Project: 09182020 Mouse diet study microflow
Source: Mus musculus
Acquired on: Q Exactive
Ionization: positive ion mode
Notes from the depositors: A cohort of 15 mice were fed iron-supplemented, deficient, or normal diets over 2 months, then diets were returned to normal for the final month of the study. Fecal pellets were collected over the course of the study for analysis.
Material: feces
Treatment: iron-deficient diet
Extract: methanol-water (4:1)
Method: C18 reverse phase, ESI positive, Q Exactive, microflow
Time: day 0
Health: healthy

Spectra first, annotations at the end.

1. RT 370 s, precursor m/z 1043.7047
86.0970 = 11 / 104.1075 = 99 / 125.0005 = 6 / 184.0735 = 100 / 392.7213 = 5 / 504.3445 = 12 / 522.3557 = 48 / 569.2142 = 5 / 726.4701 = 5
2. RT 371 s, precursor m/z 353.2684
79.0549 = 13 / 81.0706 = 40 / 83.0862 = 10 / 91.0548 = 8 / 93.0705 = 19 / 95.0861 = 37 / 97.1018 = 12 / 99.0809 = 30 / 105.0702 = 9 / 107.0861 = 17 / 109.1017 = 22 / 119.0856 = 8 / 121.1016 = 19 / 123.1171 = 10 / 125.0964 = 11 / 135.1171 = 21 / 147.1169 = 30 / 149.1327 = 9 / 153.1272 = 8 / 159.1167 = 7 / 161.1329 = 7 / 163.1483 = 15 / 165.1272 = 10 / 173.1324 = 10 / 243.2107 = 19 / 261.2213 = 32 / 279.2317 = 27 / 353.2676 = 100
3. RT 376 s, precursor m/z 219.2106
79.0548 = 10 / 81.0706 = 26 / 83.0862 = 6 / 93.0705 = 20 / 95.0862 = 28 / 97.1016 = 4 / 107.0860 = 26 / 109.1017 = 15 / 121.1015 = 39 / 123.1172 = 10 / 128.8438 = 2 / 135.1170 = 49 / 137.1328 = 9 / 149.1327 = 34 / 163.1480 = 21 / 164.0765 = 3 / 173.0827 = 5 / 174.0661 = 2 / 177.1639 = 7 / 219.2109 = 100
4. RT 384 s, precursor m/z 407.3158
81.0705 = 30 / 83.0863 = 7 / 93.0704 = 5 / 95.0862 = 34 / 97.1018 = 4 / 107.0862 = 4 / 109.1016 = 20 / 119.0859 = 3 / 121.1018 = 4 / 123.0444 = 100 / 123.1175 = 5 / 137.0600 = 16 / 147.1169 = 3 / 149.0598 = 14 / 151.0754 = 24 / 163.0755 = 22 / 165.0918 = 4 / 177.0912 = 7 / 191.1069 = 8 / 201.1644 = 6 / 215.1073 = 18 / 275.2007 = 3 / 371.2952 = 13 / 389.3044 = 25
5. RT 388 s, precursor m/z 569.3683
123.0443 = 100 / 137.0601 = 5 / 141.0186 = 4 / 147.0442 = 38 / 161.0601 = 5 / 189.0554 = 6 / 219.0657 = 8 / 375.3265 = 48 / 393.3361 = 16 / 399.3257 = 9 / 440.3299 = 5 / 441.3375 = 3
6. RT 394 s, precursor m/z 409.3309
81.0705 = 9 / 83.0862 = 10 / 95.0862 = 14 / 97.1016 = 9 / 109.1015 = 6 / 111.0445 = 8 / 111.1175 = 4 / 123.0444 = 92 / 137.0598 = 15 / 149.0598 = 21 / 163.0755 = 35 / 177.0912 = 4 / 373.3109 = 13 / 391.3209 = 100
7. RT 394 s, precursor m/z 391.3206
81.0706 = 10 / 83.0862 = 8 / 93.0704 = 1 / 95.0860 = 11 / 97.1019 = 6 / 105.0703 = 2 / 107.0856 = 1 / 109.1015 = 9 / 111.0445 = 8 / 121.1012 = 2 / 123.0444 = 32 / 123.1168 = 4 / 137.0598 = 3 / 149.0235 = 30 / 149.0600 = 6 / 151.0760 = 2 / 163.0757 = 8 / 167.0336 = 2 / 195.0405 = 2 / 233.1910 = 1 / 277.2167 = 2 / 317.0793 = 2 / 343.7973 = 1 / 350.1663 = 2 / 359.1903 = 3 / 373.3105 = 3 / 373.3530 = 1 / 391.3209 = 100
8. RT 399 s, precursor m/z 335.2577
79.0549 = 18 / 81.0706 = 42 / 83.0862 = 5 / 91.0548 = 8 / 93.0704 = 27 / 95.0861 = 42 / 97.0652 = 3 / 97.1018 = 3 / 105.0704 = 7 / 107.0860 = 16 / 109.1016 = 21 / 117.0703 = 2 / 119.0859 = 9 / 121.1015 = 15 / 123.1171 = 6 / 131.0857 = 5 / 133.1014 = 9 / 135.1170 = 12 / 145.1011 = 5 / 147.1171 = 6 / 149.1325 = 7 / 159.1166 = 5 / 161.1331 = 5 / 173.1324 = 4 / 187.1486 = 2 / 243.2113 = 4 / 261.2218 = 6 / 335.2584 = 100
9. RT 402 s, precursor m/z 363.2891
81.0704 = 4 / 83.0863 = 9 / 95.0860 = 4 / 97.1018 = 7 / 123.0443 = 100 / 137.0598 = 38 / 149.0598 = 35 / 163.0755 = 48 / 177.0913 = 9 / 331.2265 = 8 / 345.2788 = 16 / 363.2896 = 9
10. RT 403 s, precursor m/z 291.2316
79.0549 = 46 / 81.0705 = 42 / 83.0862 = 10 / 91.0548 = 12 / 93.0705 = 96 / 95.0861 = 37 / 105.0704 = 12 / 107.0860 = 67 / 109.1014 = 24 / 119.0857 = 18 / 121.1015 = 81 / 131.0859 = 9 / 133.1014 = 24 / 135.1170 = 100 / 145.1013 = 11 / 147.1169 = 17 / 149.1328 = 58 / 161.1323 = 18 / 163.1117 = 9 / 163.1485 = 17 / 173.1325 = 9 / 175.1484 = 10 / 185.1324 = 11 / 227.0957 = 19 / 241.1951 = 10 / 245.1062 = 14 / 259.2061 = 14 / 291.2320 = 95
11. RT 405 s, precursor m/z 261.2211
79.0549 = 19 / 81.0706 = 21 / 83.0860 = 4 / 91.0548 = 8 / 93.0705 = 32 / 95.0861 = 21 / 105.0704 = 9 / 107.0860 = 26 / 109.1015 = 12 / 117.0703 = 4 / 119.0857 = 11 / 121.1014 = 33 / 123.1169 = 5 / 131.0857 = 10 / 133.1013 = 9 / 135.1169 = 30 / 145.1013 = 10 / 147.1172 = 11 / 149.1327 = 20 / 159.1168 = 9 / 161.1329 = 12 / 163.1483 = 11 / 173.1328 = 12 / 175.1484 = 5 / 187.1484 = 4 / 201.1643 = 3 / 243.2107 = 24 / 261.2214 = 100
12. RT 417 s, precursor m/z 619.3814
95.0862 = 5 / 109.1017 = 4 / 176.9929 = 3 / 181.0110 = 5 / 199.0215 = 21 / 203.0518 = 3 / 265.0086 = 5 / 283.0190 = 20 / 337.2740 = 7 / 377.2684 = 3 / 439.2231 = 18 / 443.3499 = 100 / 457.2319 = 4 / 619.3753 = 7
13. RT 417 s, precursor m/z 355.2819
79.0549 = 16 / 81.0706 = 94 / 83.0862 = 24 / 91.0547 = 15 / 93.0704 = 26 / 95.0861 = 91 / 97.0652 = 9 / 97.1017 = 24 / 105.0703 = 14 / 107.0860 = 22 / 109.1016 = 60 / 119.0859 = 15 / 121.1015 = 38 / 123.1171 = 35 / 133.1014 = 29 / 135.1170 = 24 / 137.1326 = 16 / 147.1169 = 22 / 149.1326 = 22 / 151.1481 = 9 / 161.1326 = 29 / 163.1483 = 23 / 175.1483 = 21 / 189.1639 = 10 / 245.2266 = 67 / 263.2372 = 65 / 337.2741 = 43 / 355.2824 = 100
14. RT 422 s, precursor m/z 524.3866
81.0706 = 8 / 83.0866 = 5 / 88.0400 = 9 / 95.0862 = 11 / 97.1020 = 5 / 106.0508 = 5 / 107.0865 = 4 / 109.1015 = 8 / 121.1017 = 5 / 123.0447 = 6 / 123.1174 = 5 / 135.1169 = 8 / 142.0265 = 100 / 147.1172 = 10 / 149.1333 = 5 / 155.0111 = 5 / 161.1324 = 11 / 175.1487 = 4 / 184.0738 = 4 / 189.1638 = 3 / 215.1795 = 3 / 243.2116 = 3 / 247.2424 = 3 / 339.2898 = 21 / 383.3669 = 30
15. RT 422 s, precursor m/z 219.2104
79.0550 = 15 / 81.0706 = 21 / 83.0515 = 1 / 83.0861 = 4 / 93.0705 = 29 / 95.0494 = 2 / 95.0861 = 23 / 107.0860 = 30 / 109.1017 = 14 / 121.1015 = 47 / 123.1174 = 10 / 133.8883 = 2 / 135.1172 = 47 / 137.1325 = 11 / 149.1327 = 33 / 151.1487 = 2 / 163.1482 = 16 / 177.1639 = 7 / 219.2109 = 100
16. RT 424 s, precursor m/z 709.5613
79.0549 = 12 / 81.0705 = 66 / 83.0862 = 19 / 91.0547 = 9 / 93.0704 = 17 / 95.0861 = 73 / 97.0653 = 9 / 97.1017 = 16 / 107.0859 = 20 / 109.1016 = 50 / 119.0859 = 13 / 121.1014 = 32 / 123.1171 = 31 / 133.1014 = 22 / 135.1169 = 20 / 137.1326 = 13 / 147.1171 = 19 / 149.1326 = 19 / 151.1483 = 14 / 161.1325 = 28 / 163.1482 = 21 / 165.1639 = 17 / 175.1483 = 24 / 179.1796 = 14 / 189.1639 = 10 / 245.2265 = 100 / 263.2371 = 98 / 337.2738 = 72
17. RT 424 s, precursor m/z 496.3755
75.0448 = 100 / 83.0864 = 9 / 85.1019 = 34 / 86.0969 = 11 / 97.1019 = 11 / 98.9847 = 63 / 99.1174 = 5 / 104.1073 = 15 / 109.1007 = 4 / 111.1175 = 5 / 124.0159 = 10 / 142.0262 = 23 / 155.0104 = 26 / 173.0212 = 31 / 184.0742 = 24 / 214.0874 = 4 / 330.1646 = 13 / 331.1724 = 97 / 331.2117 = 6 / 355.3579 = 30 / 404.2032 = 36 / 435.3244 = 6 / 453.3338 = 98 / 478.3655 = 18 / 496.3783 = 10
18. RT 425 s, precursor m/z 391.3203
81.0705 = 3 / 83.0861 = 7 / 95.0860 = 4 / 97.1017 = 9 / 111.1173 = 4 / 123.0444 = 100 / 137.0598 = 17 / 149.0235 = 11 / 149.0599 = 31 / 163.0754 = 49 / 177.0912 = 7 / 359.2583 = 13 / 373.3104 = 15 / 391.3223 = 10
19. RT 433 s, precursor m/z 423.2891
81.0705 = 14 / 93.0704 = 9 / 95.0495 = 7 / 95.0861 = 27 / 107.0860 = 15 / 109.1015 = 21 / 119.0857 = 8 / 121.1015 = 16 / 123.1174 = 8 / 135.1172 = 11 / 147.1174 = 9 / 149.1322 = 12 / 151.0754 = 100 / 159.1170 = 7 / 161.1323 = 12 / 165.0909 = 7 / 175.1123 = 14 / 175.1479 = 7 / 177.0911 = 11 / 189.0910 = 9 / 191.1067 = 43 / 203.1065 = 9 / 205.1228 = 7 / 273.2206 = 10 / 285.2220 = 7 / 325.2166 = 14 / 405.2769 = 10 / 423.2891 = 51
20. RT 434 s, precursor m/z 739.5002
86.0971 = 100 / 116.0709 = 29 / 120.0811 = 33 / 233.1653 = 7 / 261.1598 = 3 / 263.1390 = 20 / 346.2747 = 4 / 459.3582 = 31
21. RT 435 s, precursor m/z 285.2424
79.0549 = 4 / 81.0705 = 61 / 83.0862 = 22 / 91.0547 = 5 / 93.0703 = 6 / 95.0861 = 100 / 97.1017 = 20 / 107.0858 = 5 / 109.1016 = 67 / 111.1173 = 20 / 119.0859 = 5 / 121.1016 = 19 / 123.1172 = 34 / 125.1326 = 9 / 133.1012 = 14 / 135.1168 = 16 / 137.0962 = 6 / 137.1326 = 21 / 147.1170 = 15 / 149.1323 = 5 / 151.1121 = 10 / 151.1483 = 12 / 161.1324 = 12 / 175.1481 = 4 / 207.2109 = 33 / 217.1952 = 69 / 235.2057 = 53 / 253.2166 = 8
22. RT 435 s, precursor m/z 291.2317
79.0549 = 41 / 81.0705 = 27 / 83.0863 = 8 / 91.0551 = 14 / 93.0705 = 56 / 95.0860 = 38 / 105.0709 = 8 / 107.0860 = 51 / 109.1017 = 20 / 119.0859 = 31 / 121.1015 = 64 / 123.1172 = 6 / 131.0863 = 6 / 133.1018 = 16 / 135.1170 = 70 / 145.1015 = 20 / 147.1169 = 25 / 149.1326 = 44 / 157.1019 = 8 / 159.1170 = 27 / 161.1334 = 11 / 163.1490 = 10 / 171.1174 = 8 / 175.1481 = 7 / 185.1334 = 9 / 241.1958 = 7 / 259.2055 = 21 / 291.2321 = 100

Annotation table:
1 (1043.7047): Ion formula C52H105N2O14P2+; adduct and structure open.
Peaks:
  86.0970 = C5H12N+
  104.1075 = C5H14NO+
  125.0005 = C2H6O4P+
  184.0735 = C5H15NO4P+
  504.3445 = C26H51NO6P+
  726.4701 = C32H74NO12P2+
2 (353.2684): Ion formula C21H37O4+; adduct and structure open.
Peaks:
  79.0549 = C6H7+
  81.0706 = C6H9+
  83.0862 = C6H11+
  91.0548 = C7H7+
  93.0705 = C7H9+
  95.0861 = C7H11+
  97.1018 = C7H13+
  99.0809 = C6H11O+
  105.0702 = C8H9+
  107.0861 = C8H11+
  109.1017 = C8H13+
  119.0856 = C9H11+
  123.1171 = C9H15+
  125.0964 = C8H13O+
  147.1169 = C11H15+
  149.1327 = C11H17+
  153.1272 = C10H17O+
  159.1167 = C12H15+
  161.1329 = C12H17+
  163.1483 = C12H19+
  165.1272 = C11H17O+
  173.1324 = C13H17+
  243.2107 = C18H27+
  261.2213 = C18H29O+ (C3H8O3 lost)
  279.2317 = C18H31O2+ (C3H6O2 lost)
  353.2676 = C21H37O4+ (precursor)
3 (219.2106): Ion formula C16H27+; adduct and structure open.
Peaks:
  79.0548 = C6H7+
  81.0706 = C6H9+
  83.0862 = C6H11+
  93.0705 = C7H9+
  95.0862 = C7H11+
  97.1016 = C7H13+
  107.0860 = C8H11+
  109.1017 = C8H13+
  123.1172 = C9H15+ (C7H12 lost)
  137.1328 = C10H17+ (C6H10 lost)
  149.1327 = C11H17+ (C5H10 lost)
  163.1480 = C12H19+ (C4H8 lost)
  177.1639 = C13H21+ (C3H6 lost)
  219.2109 = C16H27+ (precursor)
4 (407.3158): Ion formula C25H43O4+; adduct and structure open. Class: Fatty Acyls.
Peaks:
  81.0705 = C6H9+
  83.0863 = C6H11+
  93.0704 = C7H9+
  95.0862 = C7H11+
  97.1018 = C7H13+
  109.1016 = C8H13+
  123.0444 = C7H7O2+
  123.1175 = C9H15+
  137.0600 = C8H9O2+
  149.0598 = C9H9O2+
  151.0754 = C9H11O2+
  163.0755 = C10H11O2+
  165.0918 = C10H13O2+
  177.0912 = C11H13O2+
  191.1069 = C12H15O2+
  201.1644 = C15H21+
  215.1073 = C14H15O2+
  371.2952 = C25H39O2+ (2 H2O lost)
5 (569.3683): Ion C31H53O9+, likely [M+H]+ of C31H52O9; structure open.
Peaks:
  123.0443 = C7H7O2+
  137.0601 = C8H9O2+
  141.0186 = C6H5O4+
  147.0442 = C9H7O2+
  161.0601 = C10H9O2+
  189.0554 = C11H9O3+
  219.0657 = C12H11O4+
  375.3265 = C25H43O2+
  393.3361 = C25H45O3+
  399.3257 = C27H43O2+
6 (409.3309): Ion C25H45O4+, likely [M+H]+ of C25H44O4; structure open. Class: Fatty Acyls.
Peaks:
  81.0705 = C6H9+
  83.0862 = C6H11+
  95.0862 = C7H11+
  97.1016 = C7H13+
  109.1015 = C8H13+
  111.0445 = C6H7O2+
  123.0444 = C7H7O2+
  137.0598 = C8H9O2+
  149.0598 = C9H9O2+
  163.0755 = C10H11O2+
  177.0912 = C11H13O2+
  373.3109 = C25H41O2+ (2 H2O lost)
  391.3209 = C25H43O3+ (H2O lost)
7 (391.3206): Ion formula C25H43O3+; adduct and structure open. May be an in-source fragment of 6.
Peaks:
  81.0706 = C6H9+
  83.0862 = C6H11+
  95.0860 = C7H11+
  97.1019 = C7H13+
  105.0703 = C8H9+
  109.1015 = C8H13+
  111.0445 = C6H7O2+
  123.0444 = C7H7O2+
  123.1168 = C9H15+
  137.0598 = C8H9O2+
  149.0600 = C9H9O2+
  151.0760 = C9H11O2+
  163.0757 = C10H11O2+
  233.1910 = C16H25O+
  277.2167 = C18H29O2+
  373.3105 = C25H41O2+ (H2O lost)
  391.3209 = C25H43O3+ (precursor)
8 (335.2577): Ion formula C21H35O3+; adduct and structure open.
Peaks:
  79.0549 = C6H7+
  81.0706 = C6H9+
  83.0862 = C6H11+
  91.0548 = C7H7+
  93.0704 = C7H9+
  95.0861 = C7H11+
  97.0652 = C6H9O+
  97.1018 = C7H13+
  105.0704 = C8H9+
  107.0860 = C8H11+
  109.1016 = C8H13+
  117.0703 = C9H9+
  119.0859 = C9H11+
  123.1171 = C9H15+
  131.0857 = C10H11+
  133.1014 = C10H13+
  145.1011 = C11H13+
  147.1171 = C11H15+
  149.1325 = C11H17+
  159.1166 = C12H15+
  161.1331 = C12H17+
  173.1324 = C13H17+
  187.1486 = C14H19+
  243.2113 = C18H27+ (C3H8O3 lost)
  261.2218 = C18H29O+ (C3H6O2 lost)
  335.2584 = C21H35O3+ (precursor)
9 (363.2891): Ion formula C23H39O3+; adduct and structure open.
Peaks:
  81.0704 = C6H9+
  83.0863 = C6H11+
  95.0860 = C7H11+
  97.1018 = C7H13+
  123.0443 = C7H7O2+
  137.0598 = C8H9O2+
  149.0598 = C9H9O2+
  163.0755 = C10H11O2+
  177.0913 = C11H13O2+
  345.2788 = C23H37O2+ (H2O lost)
  363.2896 = C23H39O3+ (precursor)
10 (291.2316): Ion formula C19H31O2+; adduct and structure open. Class: Fatty Acyls.
Peaks:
  79.0549 = C6H7+
  81.0705 = C6H9+
  83.0862 = C6H11+
  91.0548 = C7H7+
  93.0705 = C7H9+
  95.0861 = C7H11+
  105.0704 = C8H9+
  107.0860 = C8H11+
  109.1014 = C8H13+
  119.0857 = C9H11+
  131.0859 = C10H11+
  133.1014 = C10H13+
  145.1013 = C11H13+
  147.1169 = C11H15+
  149.1328 = C11H17+
  161.1323 = C12H17+
  163.1117 = C11H15O+
  163.1485 = C12H19+
  173.1325 = C13H17+
  175.1484 = C13H19+
  241.1951 = C18H25+ (CH6O2 lost)
  259.2061 = C18H27O+ (CH4O lost)
  291.2320 = C19H31O2+ (precursor)
11 (261.2211): Ion formula C18H29O+; adduct and structure open.
Peaks:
  79.0549 = C6H7+
  81.0706 = C6H9+
  83.0860 = C6H11+
  91.0548 = C7H7+
  93.0705 = C7H9+
  95.0861 = C7H11+
  105.0704 = C8H9+
  107.0860 = C8H11+
  109.1015 = C8H13+
  117.0703 = C9H9+
  119.0857 = C9H11+
  123.1169 = C9H15+
  131.0857 = C10H11+
  133.1013 = C10H13+
  145.1013 = C11H13+
  147.1172 = C11H15+
  149.1327 = C11H17+
  159.1168 = C12H15+
  161.1329 = C12H17+
  163.1483 = C12H19+ (C6H10O lost)
  173.1328 = C13H17+ (C5H12O lost)
  175.1484 = C13H19+ (C5H10O lost)
  187.1484 = C14H19+ (C4H10O lost)
  201.1643 = C15H21+ (C3H8O lost)
  243.2107 = C18H27+ (H2O lost)
  261.2214 = C18H29O+ (precursor)
12 (619.3814): Ion C33H56NaO9+, likely [M+Na]+ of C33H56O9; structure open.
Peaks:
  95.0862 = C7H11+
  109.1017 = C8H13+
  181.0110 = C6H6NaO5+
  199.0215 = C6H8NaO6+
  337.2740 = C21H37O3+
  443.3499 = C27H48NaO3+
13 (355.2819): Ion C19H40NaO4+; neutral C19H40O4, RDBE 0; structure open.
Peaks:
  79.0549 = C6H7+
  81.0706 = C6H9+
  83.0862 = C6H11+
  91.0547 = C7H7+
  93.0704 = C7H9+
  95.0861 = C7H11+
  97.0652 = C6H9O+
  97.1017 = C7H13+
  105.0703 = C8H9+
  107.0860 = C8H11+
  109.1016 = C8H13+
  119.0859 = C9H11+
  123.1171 = C9H15+
  133.1014 = C10H13+
  137.1326 = C10H17+
  147.1169 = C11H15+
  149.1326 = C11H17+
  151.1481 = C11H19+
  161.1326 = C12H17+
  163.1483 = C12H19+
  175.1483 = C13H19+
  189.1639 = C14H21+
  245.2266 = C18H29+
  263.2372 = C18H31O+ (CH9NaO3 lost)
  355.2824 = C19H40NaO4+ (precursor)
14 (524.3866): Level 3: related to the [M+H]+ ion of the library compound, CCC(CCC(C)C1CCC2C3CC=C4CC(OP(=O)(O)OCCN)CCC4(C)C3CCC12C)C(C)C, with -CH2 (-14.0157 Da). Ion C30H55NO4P+, neutral C30H54NO4P. The formula is firmer than the structure.
Peaks:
  81.0706 = C6H9+
  83.0866 = C6H11+
  95.0862 = C7H11+
  97.1020 = C7H13+
  107.0865 = C8H11+
  109.1015 = C8H13+
  123.1174 = C9H15+
  142.0265 = C2H9NO4P+
  147.1172 = C11H15+
  149.1333 = C11H17+
  161.1324 = C12H17+
  175.1487 = C13H19+
  189.1638 = C14H21+
  215.1795 = C16H23+
  243.2116 = C18H27+
  383.3669 = C28H47+
15 (219.2104): Ion formula C16H27+; adduct and structure open.
Peaks:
  79.0550 = C6H7+
  81.0706 = C6H9+
  83.0861 = C6H11+
  93.0705 = C7H9+
  95.0861 = C7H11+
  107.0860 = C8H11+
  109.1017 = C8H13+
  123.1174 = C9H15+ (C7H12 lost)
  137.1325 = C10H17+ (C6H10 lost)
  149.1327 = C11H17+ (C5H10 lost)
  151.1487 = C11H19+ (C5H8 lost)
  163.1482 = C12H19+ (C4H8 lost)
  177.1639 = C13H21+ (C3H6 lost)
  219.2109 = C16H27+ (precursor)
16 (709.5613): Ion formula C42H77O8+; adduct and structure open.
Peaks:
  79.0549 = C6H7+
  81.0705 = C6H9+
  83.0862 = C6H11+
  91.0547 = C7H7+
  93.0704 = C7H9+
  95.0861 = C7H11+
  97.0653 = C6H9O+
  97.1017 = C7H13+
  107.0859 = C8H11+
  109.1016 = C8H13+
  119.0859 = C9H11+
  123.1171 = C9H15+
  133.1014 = C10H13+
  137.1326 = C10H17+
  147.1171 = C11H15+
  149.1326 = C11H17+
  151.1483 = C11H19+
  161.1325 = C12H17+
  163.1482 = C12H19+
  165.1639 = C12H21+
  175.1483 = C13H19+
  179.1796 = C13H23+
  189.1639 = C14H21+
  245.2265 = C18H29+
  263.2371 = C18H31O+
  337.2738 = C21H37O3+
17 (496.3755): Ion formula C25H55NO6P+; adduct and structure open.
Peaks:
  75.0448 = C3H7O2+
  83.0864 = C6H11+
  85.1019 = C6H13+
  86.0969 = C5H12N+
  97.1019 = C7H13+
  98.9847 = H4O4P+
  99.1174 = C7H15+
  104.1073 = C5H14NO+
  109.1007 = C8H13+
  111.1175 = C8H15+
  124.0159 = C2H7NO3P+
  142.0262 = C2H9NO4P+
  155.0104 = C3H8O5P+
  173.0212 = C3H10O6P+
  184.0742 = C5H15NO4P+
  355.3579 = C23H47O2+
  435.3244 = C23H48O5P+ (C2H7NO lost)
  453.3338 = C23H50O6P+ (C2H5N lost)
  478.3655 = C25H53NO5P+ (H2O lost)
  496.3783 = C25H55NO6P+ (precursor)
18 (391.3203): Ion formula C25H43O3+; adduct and structure open. Class: Fatty Acyls.
Peaks:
  83.0861 = C6H11+
  97.1017 = C7H13+
  123.0444 = C7H7O2+
  137.0598 = C8H9O2+
  149.0599 = C9H9O2+
  163.0754 = C10H11O2+
  177.0912 = C11H13O2+
  373.3104 = C25H41O2+ (H2O lost)
  391.3223 = C25H43O3+ (precursor)
Possible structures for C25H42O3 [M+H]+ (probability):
  1-(3,5-dihydroxyphenyl)nonadecan-2-one, CCCCCCCCCCCCCCCCCC(=O)Cc1cc(O)cc(O)c1, p=10%
  OCCCCCCCCCCC=CCCCCCCCc1cc(O)cc(O)c1 (in silico), p=3%
  something else, p=87%
19 (423.2891): Ion formula C28H39O3+; adduct and structure open.
Peaks:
  81.0705 = C6H9+
  93.0704 = C7H9+
  95.0495 = C6H7O+
  95.0861 = C7H11+
  107.0860 = C8H11+
  109.1015 = C8H13+
  119.0857 = C9H11+
  123.1174 = C9H15+
  147.1174 = C11H15+
  149.1322 = C11H17+
  151.0754 = C9H11O2+
  159.1170 = C12H15+
  161.1323 = C12H17+
  165.0909 = C10H13O2+
  175.1123 = C12H15O+
  175.1479 = C13H19+
  177.0911 = C11H13O2+
  189.0910 = C12H13O2+
  191.1067 = C12H15O2+
  203.1065 = C13H15O2+
  205.1228 = C13H17O2+
  285.2220 = C20H29O+
  325.2166 = C22H29O2+ (C6H10O lost)
  423.2891 = C28H39O3+ (precursor)
20 (739.5002): Ion C42H67N4O7+, likely [M+H]+ of C42H66N4O7; structure open.
Peaks:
  86.0971 = C5H12N+
  116.0709 = C5H10NO2+
  120.0811 = C8H10N+
  233.1653 = C14H21N2O+
  263.1390 = C14H19N2O3+
  459.3582 = C28H47N2O3+
Possible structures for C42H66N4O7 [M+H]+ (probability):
  CCCCCC=CCC=CCCCCCCCC(=O)NC(C(=O)NC(C(=O)NC(Cc1ccccc1)C(=O)N1CCCC1C(=O)O)C(C)CC)C(C)O (in silico), p=18%
  something else, p=82%
21 (285.2424): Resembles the [M+H]+ spectrum of Nephrosteranic acid (CCCCCCCCCCCC1OC(=O)C(C)C1C(=O)O, m/z 299.2217); the precursor differs by +H2 -O. Likely C17H32O3, observed as [M+H]+. The link is tentative.
Peaks:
  79.0549 = C6H7+
  81.0705 = C6H9+
  83.0862 = C6H11+
  91.0547 = C7H7+
  93.0703 = C7H9+
  95.0861 = C7H11+
  97.1017 = C7H13+
  107.0858 = C8H11+
  109.1016 = C8H13+
  119.0859 = C9H11+
  123.1172 = C9H15+
  133.1012 = C10H13+
  137.0962 = C9H13O+
  137.1326 = C10H17+
  147.1170 = C11H15+
  149.1323 = C11H17+
  151.1121 = C10H15O+
  207.2109 = C15H27+ (C2H6O3 lost)
  217.1952 = C16H25+ (CH8O3 lost)
  235.2057 = C16H27O+ (CH6O2 lost)
22 (291.2317): Ion formula C19H31O2+; adduct and structure open. Class: Fatty Acyls.
Peaks:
  79.0549 = C6H7+
  81.0705 = C6H9+
  83.0863 = C6H11+
  91.0551 = C7H7+
  93.0705 = C7H9+
  95.0860 = C7H11+
  105.0709 = C8H9+
  107.0860 = C8H11+
  109.1017 = C8H13+
  119.0859 = C9H11+
  123.1172 = C9H15+
  131.0863 = C10H11+
  133.1018 = C10H13+
  145.1015 = C11H13+
  147.1169 = C11H15+
  149.1326 = C11H17+
  157.1019 = C12H13+
  159.1170 = C12H15+
  161.1334 = C12H17+
  163.1490 = C12H19+
  175.1481 = C13H19+
  241.1958 = C18H25+ (CH6O2 lost)
  259.2055 = C18H27O+ (CH4O lost)
  291.2321 = C19H31O2+ (precursor)
